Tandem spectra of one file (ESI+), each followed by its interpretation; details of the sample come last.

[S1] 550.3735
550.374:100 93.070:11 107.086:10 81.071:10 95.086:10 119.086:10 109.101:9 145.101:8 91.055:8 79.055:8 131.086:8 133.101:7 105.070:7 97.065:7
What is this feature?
Best ion formula, uncertain: C31H52NO7+. (p = 0.88). RT 610 s.
Peaks: 550.374: precursor; 145.101: C11H13+; 133.101: C10H13+; 131.086: C10H11+; 119.086: C9H11+; 109.101: C8H13+; 107.086: C8H11+; 105.070: C8H9+; 97.065: C6H9O+; 95.086: C7H11+; 93.070: C7H9+; 91.055: C7H7+; 81.071: C6H9+; 79.055: C6H7+

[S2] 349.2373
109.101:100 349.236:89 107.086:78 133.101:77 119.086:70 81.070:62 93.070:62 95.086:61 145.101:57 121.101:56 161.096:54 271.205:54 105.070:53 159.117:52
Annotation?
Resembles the [M+H]+ spectrum of a known compound (CC(=O)OCC(=CC(=O)O)CCC1=C(C)CC(=O)C2C(C)(C)CCCC12C, m/z 377.2323); the precursor differs by -CO. Ion C21H33O4+, neutral C21H32O4. The scaffold is a hypothesis. RT 623 s.
Peaks: 349.236: precursor; 271.205: C19H27O+; 161.096: C11H13O+; 159.117: C12H15+; 145.101: C11H13+; 133.101: C10H13+; 121.101: C9H13+; 119.086: C9H11+; 109.101: C8H13+; 107.086: C8H11+; 105.070: C8H9+; 95.086: C7H11+; 93.070: C7H9+; 81.070: C6H9+

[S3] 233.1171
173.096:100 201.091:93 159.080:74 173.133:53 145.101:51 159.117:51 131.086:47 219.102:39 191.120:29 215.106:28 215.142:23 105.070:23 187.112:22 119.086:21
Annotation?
Composition C14H17O3+; not identified further. (p = 1.00). RT 530 s.
Peaks: 219.102: C13H15O3+; 201.091: C13H13O2+; 187.112: C13H15O+; 173.096: C12H13O+; 159.117: C12H15+; 159.080: C11H11O+; 145.101: C11H13+; 131.086: C10H11+; 119.086: C9H11+; 105.070: C8H9+

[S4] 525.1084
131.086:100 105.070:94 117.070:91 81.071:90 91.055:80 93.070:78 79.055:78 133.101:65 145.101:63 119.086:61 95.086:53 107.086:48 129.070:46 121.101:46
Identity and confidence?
The ion is best explained as C19H25O17+. RT 583 s.
Peaks: 145.101: C11H13+; 133.101: C10H13+; 131.086: C10H11+; 129.070: C10H9+; 121.101: C9H13+; 119.086: C9H11+; 117.070: C9H9+; 107.086: C8H11+; 105.070: C8H9+; 95.086: C7H11+; 93.070: C7H9+; 91.055: C7H7+; 81.071: C6H9+; 79.055: C6H7+

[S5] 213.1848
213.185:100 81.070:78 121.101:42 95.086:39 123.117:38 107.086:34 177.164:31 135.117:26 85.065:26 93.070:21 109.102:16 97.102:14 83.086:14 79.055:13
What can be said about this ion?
Likely formula C13H24O2 ([M+H]+, ion C13H25O2+). (p = 0.91). RT 582 s.
Peaks: 213.185: precursor; 177.164: C13H21+; 135.117: C10H15+; 123.117: C9H15+; 109.102: C8H13+; 107.086: C8H11+; 97.102: C7H13+; 95.086: C7H11+; 93.070: C7H9+; 85.065: C5H9O+; 83.086: C6H11+; 81.070: C6H9+; 79.055: C6H7+

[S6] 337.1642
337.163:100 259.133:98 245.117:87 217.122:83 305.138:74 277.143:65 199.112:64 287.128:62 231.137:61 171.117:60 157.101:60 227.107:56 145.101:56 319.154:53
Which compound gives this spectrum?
No confident match or formula. RT 487 s.

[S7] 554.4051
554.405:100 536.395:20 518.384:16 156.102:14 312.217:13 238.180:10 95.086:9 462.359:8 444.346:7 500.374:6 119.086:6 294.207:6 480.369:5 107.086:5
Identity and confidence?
Likely formula C31H55NO7 ([M+H]+, ion C31H56NO7+). (p = 0.87). RT 505 s.
Peaks: 554.405: precursor; 536.395: C31H54NO6+; 518.384: C31H52NO5+; 500.374: C31H50NO4+; 480.369: C28H50NO5+; 462.359: C28H48NO4+; 312.217: C17H30NO4+; 294.207: C17H28NO3+; 238.180: C14H24NO2+; 156.102: C8H14NO2+; 119.086: C9H11+; 107.086: C8H11+; 95.086: C7H11+

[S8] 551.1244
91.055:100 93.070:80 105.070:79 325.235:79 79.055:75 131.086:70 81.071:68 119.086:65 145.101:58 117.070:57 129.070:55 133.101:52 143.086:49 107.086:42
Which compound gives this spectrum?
Formula only (level 4): ion C21H27O17+; adduct uncertain. RT 582 s.
Peaks: 145.101: C11H13+; 143.086: C11H11+; 133.101: C10H13+; 131.086: C10H11+; 129.070: C10H9+; 119.086: C9H11+; 117.070: C9H9+; 107.086: C8H11+; 105.070: C8H9+; 93.070: C7H9+; 91.055: C7H7+; 81.071: C6H9+; 79.055: C6H7+

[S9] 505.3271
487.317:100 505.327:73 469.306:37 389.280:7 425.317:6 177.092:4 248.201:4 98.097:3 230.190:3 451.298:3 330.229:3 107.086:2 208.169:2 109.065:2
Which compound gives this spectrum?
Composition C28H45N2O6+; not identified further. (p = 0.97). RT 438 s.
Peaks: 505.327: precursor; 487.317: C28H43N2O5+; 469.306: C28H41N2O4+; 425.317: C27H41N2O2+; 389.280: C23H37N2O3+; 177.092: C11H13O2+

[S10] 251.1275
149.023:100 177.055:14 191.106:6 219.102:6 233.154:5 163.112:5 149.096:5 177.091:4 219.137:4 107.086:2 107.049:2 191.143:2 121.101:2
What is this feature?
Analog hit: Dibutyl phthalate | CCCCOC(=O)c1ccccc1C(=O)OCCCC | [M+H]+ | delta -28.0313 | -C2H4. Likely C14H18O4, observed as [M+H]+. Treat the relationship as a lead only. RT 604 s.
Peaks: 177.055: C10H9O3+; 149.023: C8H5O3+; 121.101: C9H13+; 107.086: C8H11+

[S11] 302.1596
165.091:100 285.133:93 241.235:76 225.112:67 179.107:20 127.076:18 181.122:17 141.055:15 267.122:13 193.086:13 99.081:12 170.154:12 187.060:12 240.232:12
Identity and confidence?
Likely formula C14H20O6 ([M+NH4]+, ion C14H24NO6+). (p = 0.94). RT 530 s.
Peaks: 285.133: C14H21O6+; 225.112: C12H17O4+; 193.086: C11H13O3+; 187.060: C8H11O5+; 181.122: C11H17O2+; 179.107: C11H15O2+; 170.154: C10H20NO+; 165.091: C10H13O2+; 141.055: C7H9O3+; 127.076: C7H11O2+; 99.081: C6H11O+

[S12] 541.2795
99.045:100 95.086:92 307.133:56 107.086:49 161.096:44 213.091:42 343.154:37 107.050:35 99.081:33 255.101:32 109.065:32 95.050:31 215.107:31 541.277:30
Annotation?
Composition C31H41O8+; not identified further. (p = 0.99). RT 619 s.
Peaks: 541.277: precursor; 343.154: C20H23O5+; 307.133: C20H19O3+; 255.101: C16H15O3+; 215.107: C14H15O2+; 213.091: C14H13O2+; 161.096: C11H13O+; 109.065: C7H9O+; 107.086: C8H11+; 107.050: C7H7O+; 99.081: C6H11O+; 99.045: C5H7O2+; 95.086: C7H11+; 95.050: C6H7O+

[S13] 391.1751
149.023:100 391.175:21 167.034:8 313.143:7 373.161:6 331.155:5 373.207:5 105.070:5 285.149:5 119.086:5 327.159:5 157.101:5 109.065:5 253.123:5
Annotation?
Composition C21H27O7+; not identified further. (p = 0.99). RT 411 s.
Peaks: 391.175: precursor; 331.155: C19H23O5+; 327.159: C20H23O4+; 313.143: C19H21O4+; 285.149: C18H21O3+; 253.123: C17H17O2+; 167.034: C8H7O4+; 157.101: C12H13+; 149.023: C8H5O3+; 119.086: C9H11+; 109.065: C7H9O+; 105.070: C8H9+

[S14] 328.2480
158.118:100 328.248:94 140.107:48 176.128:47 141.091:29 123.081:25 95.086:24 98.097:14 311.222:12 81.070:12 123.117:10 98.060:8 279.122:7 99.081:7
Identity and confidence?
Composition C18H34NO4+; not identified further. (p = 1.00). RT 474 s.
Peaks: 328.248: precursor; 311.222: C18H31O4+; 176.128: C8H18NO3+; 158.118: C8H16NO2+; 141.091: C8H13O2+; 140.107: C8H14NO+; 123.117: C9H15+; 123.081: C8H11O+; 99.081: C6H11O+; 98.097: C6H12N+; 98.060: C5H8NO+; 95.086: C7H11+; 81.070: C6H9+

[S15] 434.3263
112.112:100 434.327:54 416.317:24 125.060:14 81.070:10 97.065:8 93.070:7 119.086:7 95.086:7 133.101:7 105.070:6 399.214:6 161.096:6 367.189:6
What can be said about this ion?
Composition C26H44NO4+; not identified further. (p = 0.99). RT 593 s.
Peaks: 434.327: precursor; 416.317: C26H42NO3+; 161.096: C11H13O+; 133.101: C10H13+; 125.060: C7H9O2+; 119.086: C9H11+; 112.112: C7H14N+; 105.070: C8H9+; 97.065: C6H9O+; 95.086: C7H11+; 93.070: C7H9+; 81.070: C6H9+

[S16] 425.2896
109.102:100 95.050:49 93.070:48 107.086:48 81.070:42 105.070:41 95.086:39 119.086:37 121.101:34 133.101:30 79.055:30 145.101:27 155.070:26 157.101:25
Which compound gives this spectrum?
Likely formula C24H40O6 ([M+H]+, ion C24H41O6+). (p = 0.89). RT 578 s.
Peaks: 157.101: C12H13+; 155.070: C8H11O3+; 145.101: C11H13+; 133.101: C10H13+; 121.101: C9H13+; 119.086: C9H11+; 109.102: C8H13+; 107.086: C8H11+; 105.070: C8H9+; 95.086: C7H11+; 95.050: C6H7O+; 93.070: C7H9+; 81.070: C6H9+; 79.055: C6H7+

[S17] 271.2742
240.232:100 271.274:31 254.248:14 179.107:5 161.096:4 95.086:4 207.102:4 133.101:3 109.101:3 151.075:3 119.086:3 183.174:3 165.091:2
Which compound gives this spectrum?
Likely formula C16H34N2O ([M+H]+, ion C16H35N2O+). (p = 1.00). RT 516 s.
Peaks: 271.274: precursor; 254.248: C16H32NO+; 240.232: C15H30NO+

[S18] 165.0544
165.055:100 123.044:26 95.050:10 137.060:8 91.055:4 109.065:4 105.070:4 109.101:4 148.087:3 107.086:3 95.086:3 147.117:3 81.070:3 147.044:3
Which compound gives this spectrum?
Composition C9H9O3+; not identified further. (p = 1.00). RT 621 s.
Peaks: 165.055: precursor; 147.044: C9H7O2+; 137.060: C8H9O2+; 123.044: C7H7O2+; 109.065: C7H9O+; 95.050: C6H7O+; 91.055: C7H7+; 81.070: C6H9+

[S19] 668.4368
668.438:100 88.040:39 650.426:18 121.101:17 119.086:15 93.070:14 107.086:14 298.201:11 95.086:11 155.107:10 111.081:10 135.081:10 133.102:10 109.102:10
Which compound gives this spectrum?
Composition C36H62NO10+; not identified further. (p = 0.99). RT 499 s.
Peaks: 668.438: precursor; 650.426: C36H60NO9+; 298.201: C16H28NO4+; 155.107: C9H15O2+; 135.081: C9H11O+; 133.102: C10H13+; 121.101: C9H13+; 119.086: C9H11+; 111.081: C7H11O+; 109.102: C8H13+; 107.086: C8H11+; 95.086: C7H11+; 93.070: C7H9+; 88.040: C3H6NO2+

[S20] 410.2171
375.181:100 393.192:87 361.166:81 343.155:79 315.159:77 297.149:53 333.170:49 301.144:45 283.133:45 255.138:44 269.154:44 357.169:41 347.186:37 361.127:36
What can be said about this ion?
No confident match or formula. RT 481 s.

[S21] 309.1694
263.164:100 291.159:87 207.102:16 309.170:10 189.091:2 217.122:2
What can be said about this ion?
Level 3: related to the [M+H]+ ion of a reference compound, CC(C(=O)O)=C1CCC2(C)CCC(O)C(C)C2C1=O, with +C2H2O (+42.0106 Da). Ion C17H25O5+, neutral C17H24O5. The scaffold is a hypothesis. RT 556 s.
Peaks: 309.170: precursor; 291.159: C17H23O4+; 263.164: C16H23O3+; 217.122: C14H17O2+; 189.091: C12H13O2+

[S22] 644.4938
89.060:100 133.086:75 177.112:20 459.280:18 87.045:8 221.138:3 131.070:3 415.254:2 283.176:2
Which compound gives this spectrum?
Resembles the [M+NH4]+ spectrum of Polidocanol (CCCCCCCCCCCCOCCOCCOCCOCCOCCOCCOCCOCCOCCO, m/z 600.4681); the precursor differs by +C2H4O. Likely C32H66O11, observed as [M+NH4]+. The link is tentative. RT 633 s.
Peaks: 459.280: C20H43O11+; 415.254: C18H39O10+; 283.176: C12H27O7+; 177.112: C8H17O4+; 133.086: C6H13O3+; 131.070: C6H11O3+; 89.060: C4H9O2+; 87.045: C4H7O2+

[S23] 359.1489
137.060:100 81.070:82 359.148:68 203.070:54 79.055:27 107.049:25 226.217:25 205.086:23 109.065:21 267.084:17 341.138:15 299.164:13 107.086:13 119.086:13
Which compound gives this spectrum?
Composition C20H23O6+; not identified further. (p = 0.94). RT 539 s.
Peaks: 359.148: precursor; 341.138: C20H21O5+; 205.086: C12H13O3+; 203.070: C12H11O3+; 137.060: C8H9O2+; 119.086: C9H11+; 109.065: C7H9O+; 107.086: C8H11+; 107.049: C7H7O+; 81.070: C6H9+; 79.055: C6H7+

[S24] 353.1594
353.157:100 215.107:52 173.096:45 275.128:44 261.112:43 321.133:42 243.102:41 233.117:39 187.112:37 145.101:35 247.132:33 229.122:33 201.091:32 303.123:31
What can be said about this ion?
Unassigned. RT 440 s.

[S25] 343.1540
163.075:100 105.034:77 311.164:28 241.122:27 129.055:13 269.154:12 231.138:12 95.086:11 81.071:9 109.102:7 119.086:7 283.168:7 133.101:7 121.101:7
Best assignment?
Composition C20H23O5+; not identified further. Likely class: Benzene and substituted derivatives. (p = 1.00). RT 627 s.
Peaks: 269.154: C18H21O2+; 241.122: C16H17O2+; 231.138: C15H19O2+; 163.075: C10H11O2+; 133.101: C10H13+; 129.055: C6H9O3+; 121.101: C9H13+; 119.086: C9H11+; 109.102: C8H13+; 105.034: C7H5O+; 95.086: C7H11+; 81.071: C6H9+

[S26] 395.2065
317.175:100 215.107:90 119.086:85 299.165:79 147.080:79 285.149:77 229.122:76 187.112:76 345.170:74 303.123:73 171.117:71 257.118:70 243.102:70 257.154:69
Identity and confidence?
Not annotated. RT 495 s.

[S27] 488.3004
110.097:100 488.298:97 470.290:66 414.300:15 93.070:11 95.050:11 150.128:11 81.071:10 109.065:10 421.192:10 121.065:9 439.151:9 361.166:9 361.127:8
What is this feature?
No annotation. RT 479 s.

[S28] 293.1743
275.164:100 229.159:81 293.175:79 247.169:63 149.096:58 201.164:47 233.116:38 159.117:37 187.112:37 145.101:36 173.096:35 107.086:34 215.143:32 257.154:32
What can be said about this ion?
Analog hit: parthenolide | C=C1C(=O)OC2C1CCC(C)=CCCC1(C)OC21 | [M+H]+ | delta +44.0262 | +C2H4O. Likely C17H24O4, observed as [M+H]+. The formula is firmer than the structure. RT 540 s.
Peaks: 293.175: precursor; 275.164: C17H23O3+; 257.154: C17H21O2+; 247.169: C16H23O2+; 229.159: C16H21O+; 215.143: C15H19O+; 187.112: C13H15O+; 173.096: C12H13O+; 159.117: C12H15+; 149.096: C10H13O+; 145.101: C11H13+; 107.086: C8H11+

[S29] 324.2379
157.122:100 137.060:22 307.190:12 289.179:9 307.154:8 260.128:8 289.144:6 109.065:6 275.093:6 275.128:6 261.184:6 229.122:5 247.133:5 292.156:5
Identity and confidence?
Likely formula C15H30O6 ([M+NH4]+, ion C15H34NO6+). (p = 0.95). RT 492 s.
Peaks: 157.122: C9H17O2+; 137.060: C8H9O2+; 109.065: C7H9O+

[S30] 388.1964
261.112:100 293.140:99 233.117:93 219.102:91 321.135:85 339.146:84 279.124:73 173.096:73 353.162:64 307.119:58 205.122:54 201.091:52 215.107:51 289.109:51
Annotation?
Likely formula C18H26O8 ([M+NH4]+, ion C18H30NO8+). (p = 0.98). RT 447 s.
Peaks: 321.135: C17H21O6+; 307.119: C16H19O6+; 261.112: C15H17O4+; 205.122: C13H17O2+; 201.091: C13H13O2+; 173.096: C12H13O+

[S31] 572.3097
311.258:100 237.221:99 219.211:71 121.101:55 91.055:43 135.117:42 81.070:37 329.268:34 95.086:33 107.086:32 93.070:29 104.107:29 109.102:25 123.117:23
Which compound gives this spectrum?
Composition C25H50NO11S+; not identified further. Likely class: Glycerolipids. (p = 0.99). RT 596 s.
Peaks: 329.268: C19H37O4+; 311.258: C19H35O3+; 237.221: C16H29O+; 219.211: C16H27+; 135.117: C10H15+; 123.117: C9H15+; 121.101: C9H13+; 109.102: C8H13+; 107.086: C8H11+; 95.086: C7H11+; 93.070: C7H9+; 91.055: C7H7+; 81.070: C6H9+

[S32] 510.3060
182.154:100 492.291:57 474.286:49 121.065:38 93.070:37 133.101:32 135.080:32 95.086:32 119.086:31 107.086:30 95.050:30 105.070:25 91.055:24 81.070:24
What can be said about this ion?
Composition C27H44NO8+; not identified further. (p = 1.00). RT 522 s.
Peaks: 474.286: C27H40NO6+; 182.154: C11H20NO+; 135.080: C9H11O+; 133.101: C10H13+; 121.065: C8H9O+; 119.086: C9H11+; 107.086: C8H11+; 105.070: C8H9+; 95.086: C7H11+; 95.050: C6H7O+; 93.070: C7H9+; 91.055: C7H7+; 81.070: C6H9+

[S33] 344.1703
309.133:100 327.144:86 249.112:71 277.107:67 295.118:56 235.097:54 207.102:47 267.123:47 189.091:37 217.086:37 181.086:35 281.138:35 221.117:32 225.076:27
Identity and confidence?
Likely formula C16H22O7 ([M+NH4]+, ion C16H26NO7+). (p = 1.00). RT 412 s.
Peaks: 327.144: C16H23O7+; 309.133: C16H21O6+; 295.118: C15H19O6+; 281.138: C15H21O5+; 277.107: C15H17O5+; 267.123: C14H19O5+; 249.112: C14H17O4+; 235.097: C13H15O4+; 225.076: C11H13O5+; 221.117: C13H17O3+; 217.086: C13H13O3+; 207.102: C12H15O3+; 189.091: C12H13O2+; 181.086: C10H13O3+

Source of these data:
Source given for the study: environmental samples
MS platform: Q Exactive
Setting: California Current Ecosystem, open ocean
Extract: solid-phase extraction, PPL cartridge
Material: seawater dissolved organic matter
Data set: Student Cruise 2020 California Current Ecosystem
